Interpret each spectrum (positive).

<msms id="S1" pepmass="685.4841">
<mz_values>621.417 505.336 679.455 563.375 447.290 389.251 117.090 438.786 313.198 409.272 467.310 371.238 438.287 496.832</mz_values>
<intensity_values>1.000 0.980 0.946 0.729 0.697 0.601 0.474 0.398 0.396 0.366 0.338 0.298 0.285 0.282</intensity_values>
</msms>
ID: No confident match or formula. Eluted at 10.5 min.

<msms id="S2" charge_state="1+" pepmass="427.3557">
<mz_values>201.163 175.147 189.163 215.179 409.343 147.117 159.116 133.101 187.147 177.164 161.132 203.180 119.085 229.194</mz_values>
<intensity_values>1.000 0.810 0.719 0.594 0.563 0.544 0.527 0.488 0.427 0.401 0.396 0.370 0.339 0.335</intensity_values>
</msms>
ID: Composition C29H47O2+; not identified further. Eluted at 8.2 min.
Peaks: 409.343: C29H45O+ | 229.194: C17H25+ | 215.179: C16H23+ | 203.180: C15H23+ | 201.163: C15H21+ | 189.163: C14H21+ | 187.147: C14H19+ | 177.164: C13H21+ | 175.147: C13H19+ | 161.132: C12H17+ | 159.116: C12H15+ | 147.117: C11H15+ | 133.101: C10H13+ | 119.085: C9H11+

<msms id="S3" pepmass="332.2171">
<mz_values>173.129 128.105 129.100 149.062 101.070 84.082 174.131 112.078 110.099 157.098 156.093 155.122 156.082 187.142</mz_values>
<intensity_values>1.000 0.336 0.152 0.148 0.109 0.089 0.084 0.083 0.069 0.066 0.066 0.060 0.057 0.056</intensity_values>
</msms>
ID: Unknown. Eluted at 2.1 min.

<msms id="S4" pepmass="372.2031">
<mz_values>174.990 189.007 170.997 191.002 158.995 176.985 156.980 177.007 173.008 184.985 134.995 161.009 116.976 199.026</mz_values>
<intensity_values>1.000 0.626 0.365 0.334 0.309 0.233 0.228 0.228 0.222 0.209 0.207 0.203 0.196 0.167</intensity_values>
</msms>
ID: Unknown. Eluted at 8.2 min.

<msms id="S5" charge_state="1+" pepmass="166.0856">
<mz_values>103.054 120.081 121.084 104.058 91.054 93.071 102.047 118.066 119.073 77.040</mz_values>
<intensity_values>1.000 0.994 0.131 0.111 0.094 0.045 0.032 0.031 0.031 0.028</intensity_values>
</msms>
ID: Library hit: Phenylalanine; C9H11NO2; [M+H]+; NC(Cc1ccccc1)C(=O)O. Isomers are not excluded. Belongs to Organic acids and derivatives > Carboxylic acids and derivatives. Eluted at 0.5 min.
Peaks: 120.081: C8H10N+ phenylalanine immonium | 103.054: C8H7+ | 93.071: C7H9+ | 91.054: C7H7+ benzyl/tropylium

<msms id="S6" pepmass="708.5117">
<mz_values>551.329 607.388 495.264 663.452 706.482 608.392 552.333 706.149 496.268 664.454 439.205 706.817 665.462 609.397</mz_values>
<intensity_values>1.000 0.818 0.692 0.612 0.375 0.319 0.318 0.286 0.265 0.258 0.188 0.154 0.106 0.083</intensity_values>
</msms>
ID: No annotation. Eluted at 10.8 min.

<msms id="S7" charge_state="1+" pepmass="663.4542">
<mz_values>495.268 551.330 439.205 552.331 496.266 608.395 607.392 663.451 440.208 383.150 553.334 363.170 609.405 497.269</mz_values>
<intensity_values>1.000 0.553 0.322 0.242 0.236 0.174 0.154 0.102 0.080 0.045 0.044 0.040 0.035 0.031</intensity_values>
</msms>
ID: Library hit: Tris(2,4-di-tert-butylphenyl)phosphate; C42H63O4P; [M+H]+; c1cc(OP(=O)(Oc2ccc(C(C)(C)C)cc2C(C)(C)C)Oc2ccc(C(C)(C)C)cc2C(C)(C)C)c(C(C)(C)C)cc1C(C)(C)C. May be an in-source fragment of S6. Eluted at 10.8 min.
Peaks: 663.451: C42H64O4P+ (precursor) | 607.392: C38H56O4P+ | 551.330: C34H48O4P+ | 495.268: C30H40O4P+ | 439.205: C26H32O4P+

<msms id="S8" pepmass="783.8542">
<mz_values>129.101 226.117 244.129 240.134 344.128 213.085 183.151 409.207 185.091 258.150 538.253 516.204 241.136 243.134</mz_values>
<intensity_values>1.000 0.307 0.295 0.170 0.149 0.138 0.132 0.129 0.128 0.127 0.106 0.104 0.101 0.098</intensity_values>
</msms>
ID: Unassigned. Eluted at 3.4 min.

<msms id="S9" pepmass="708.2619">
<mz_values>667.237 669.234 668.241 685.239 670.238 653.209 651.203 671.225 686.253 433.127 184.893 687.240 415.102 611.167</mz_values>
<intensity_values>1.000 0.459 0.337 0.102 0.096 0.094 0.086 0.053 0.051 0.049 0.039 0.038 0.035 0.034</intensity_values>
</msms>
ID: Unassigned. Eluted at 10.0 min.

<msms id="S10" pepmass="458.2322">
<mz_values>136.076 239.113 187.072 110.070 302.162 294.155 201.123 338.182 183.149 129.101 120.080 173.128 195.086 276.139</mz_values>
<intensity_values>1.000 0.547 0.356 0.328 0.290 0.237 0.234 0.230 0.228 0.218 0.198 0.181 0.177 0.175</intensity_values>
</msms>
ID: Unassigned. Eluted at 2.9 min.

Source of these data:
Organism or sample type: Mus musculus
Acquired on: impact
Sample metadata: health: healthy; material: caecum tissue; method: C18 RP-UHPLC, Bruker Maxis Impact, positive ESI; extract: methanol-water (1:1)
Data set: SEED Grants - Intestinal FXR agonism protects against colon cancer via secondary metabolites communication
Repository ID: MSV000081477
